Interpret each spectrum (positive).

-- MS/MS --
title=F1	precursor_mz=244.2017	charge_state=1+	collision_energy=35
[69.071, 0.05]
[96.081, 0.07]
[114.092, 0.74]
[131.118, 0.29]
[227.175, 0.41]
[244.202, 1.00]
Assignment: The ion is C12H26N3O2+. It comes off at 751 s.
Annotated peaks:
- 244.202: precursor
- 227.175: C12H23N2O2+ (NH3 lost)
- 131.118: C6H15N2O+
- 114.092: C6H12NO+
- 96.081: C6H10N+
- 69.071: C5H9+

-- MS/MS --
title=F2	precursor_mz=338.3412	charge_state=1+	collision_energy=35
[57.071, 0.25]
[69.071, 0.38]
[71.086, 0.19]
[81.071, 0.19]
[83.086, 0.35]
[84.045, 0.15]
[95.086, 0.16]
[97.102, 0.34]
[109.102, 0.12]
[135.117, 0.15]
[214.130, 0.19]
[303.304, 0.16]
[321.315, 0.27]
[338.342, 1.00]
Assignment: The ion is C22H44NO+. Likely class: Fatty Acyls. It comes off at 790 s.
Annotated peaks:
- 338.342: precursor
- 321.315: C22H41O+ (NH3 lost)
- 135.117: C10H15+
- 109.102: C8H13+
- 97.102: C7H13+
- 95.086: C7H11+
- 84.045: C4H6NO+
- 83.086: C6H11+
- 81.071: C6H9+
- 71.086: C5H11+
- 69.071: C5H9+
- 57.071: C4H9+

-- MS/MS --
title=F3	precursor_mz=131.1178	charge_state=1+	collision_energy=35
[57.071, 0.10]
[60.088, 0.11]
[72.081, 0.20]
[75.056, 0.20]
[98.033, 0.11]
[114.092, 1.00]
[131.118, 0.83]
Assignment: C6H15N2O+; most likely C6H14N2O as [M+H]+. No structure assigned. It comes off at 857 s.
Annotated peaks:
- 131.118: precursor
- 114.092: C6H12NO+ (NH3 lost)
- 75.056: C2H7N2O+ (C4H8 lost)
- 72.081: C4H10N+ (C2H5NO lost)
- 57.071: C4H9+ (C2H6N2O lost)
Ranked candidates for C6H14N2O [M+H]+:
- N-acetylputrescine, CC(=O)NCCCCN (35%)
- none of these (65%)

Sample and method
MS platform: Q Exactive
Study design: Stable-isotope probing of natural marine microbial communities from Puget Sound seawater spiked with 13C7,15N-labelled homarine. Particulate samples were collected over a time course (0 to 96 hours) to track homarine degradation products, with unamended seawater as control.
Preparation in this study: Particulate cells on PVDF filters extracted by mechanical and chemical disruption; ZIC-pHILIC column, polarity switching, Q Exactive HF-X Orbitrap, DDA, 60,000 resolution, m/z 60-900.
This injection: time: 0 hours; material: marine particulate matter on filter; treatment: unamended control (no labelled homarine); method: HILIC positive mode DDA; setting: Puget Sound seawater, 8 m depth, summer; latitude and longitude as deposited: 48.15 N, 123.01 W
Data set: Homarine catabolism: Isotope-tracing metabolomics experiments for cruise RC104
